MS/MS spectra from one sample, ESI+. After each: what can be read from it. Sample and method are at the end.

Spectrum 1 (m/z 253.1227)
129.0703 ... 14.98 <C10H9+>
155.0861 ... 13.81 <C12H11+>
165.0702 ... 8.69 <C13H9+>
167.0861 ... 48.88 <C13H11+>
168.0939 ... 17.00 <C13H12+•>
169.1019 ... 22.24 <C13H13+>
179.0862 ... 14.18 <C14H11+>
181.1017 ... 11.89 <C14H13+>
193.1019 ... 13.22 <C15H13+>
207.1175 ... 79.54 <C16H15+>
217.1018 ... 10.52 <C17H13+>
225.1282 ... 12.45 <C16H17O+>
235.1124 ... 34.74 <C17H15O+>
253.1230 ... 100.00 <precursor>
Call: Composition C17H17O2+; not identified further. Estimated probability 0.99. RT 12.6 min.

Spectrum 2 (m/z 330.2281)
60.0453 ... 33.91 <C2H6NO+>
71.0500 ... 8.21 <C4H7O+>
81.0707 ... 4.54 <C6H9+>
88.0401 ... 13.18 <C3H6NO2+>
95.0862 ... 5.41 <C7H11+>
97.1018 ... 5.29 <C7H13+>
106.0505 ... 100.00 <C3H8NO3+>
109.1019 ... 9.41 <C8H13+>
123.1174 ... 4.46 <C9H15+>
189.1643 ... 7.23 <C14H21+>
243.1960 ... 18.44 <C14H27O3+>
266.2121 ... 5.10 <C16H28NO2+>
312.2177 ... 24.39 <C17H30NO4+>
330.2281 ... 10.69 <precursor>
Call: C17H32NO5+; most likely C17H31NO5 as [M+H]+. No structure assigned. Estimated probability 0.99. RT 12.7 min.

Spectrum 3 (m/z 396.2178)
95.0499 ... 37.87 <C6H7O+>
105.0705 ... 29.83 <C8H9+>
110.0720 ... 41.85
122.0605 ... 34.94 <C7H8NO+>
136.1126 ... 34.77 <C9H14N+>
145.1014 ... 32.71 <C11H13+>
156.0772 ... 32.37
159.1172 ... 41.19 <C12H15+>
169.1017 ... 39.48 <C13H13+>
173.0969 ... 30.59 <C12H13O+>
182.1182 ... 100.00 <C10H16NO2+>
187.1124 ... 75.93 <C13H15O+>
350.2129 ... 29.03 <C23H28NO2+>
396.2167 ... 72.17 <precursor>
Call: Composition C24H30NO4+; not identified further. Estimated probability 0.99. RT 12.6 min.

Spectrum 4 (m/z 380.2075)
85.0291 ... 7.96 <C4H5O2+>
108.0813 ... 9.52 <C7H10N+>
119.0861 ... 11.05 <C9H11+>
136.1126 ... 19.07 <C9H14N+>
143.0860 ... 18.80 <C11H11+>
155.0858 ... 10.75 <C12H11+>
157.1015 ... 23.88 <C12H13+>
164.1075 ... 9.38 <C10H14NO+>
171.1173 ... 23.11 <C13H15+>
182.1181 ... 100.00 <C10H16NO2+>
199.1123 ... 22.73 <C14H15O+>
221.1335 ... 7.83 <C17H17+>
249.1277 ... 30.30 <C18H17O+>
266.1549 ... 10.67 <C18H20NO+>
Call: Composition C20H30NO6+; not identified further. Estimated probability 0.95. RT 12.7 min.

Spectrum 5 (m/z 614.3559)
70.0660 ... 100.00 <C4H8N+>
116.0711 ... 1.75
183.1499 ... 7.38 <C10H19N2O+>
211.1451 ... 4.10 <C11H19N2O2+>
217.1342 ... 31.37 <C13H17N2O+>
229.1553 ... 92.87 <C11H21N2O3+>
239.1396 ... 30.00 <C12H19N2O3+>
245.1287 ... 4.69 <C14H17N2O2+>
261.1356 ... 5.45 <C13H17N4O2+>
289.1293 ... 1.71
326.2075 ... 1.65
358.2131 ... 9.17 <C20H28N3O3+>
386.2081 ... 4.72 <C21H28N3O4+>
473.2757 ... 1.97
Call: C32H48N5O7+; most likely C32H47N5O7 as [M+H]+. No structure assigned. Estimated probability 0.91. RT 12.7 min.

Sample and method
Source: Bacillus amyloliquefaciens
Acquired on: Q Exactive
Preparation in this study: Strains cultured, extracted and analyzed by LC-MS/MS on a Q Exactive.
Sample metadata: strain: GZYCT-4
Data set: Tiny Earth JGI strains Batch 1
Tags: Tiny Earth, JGI, Antibiotic Discovery
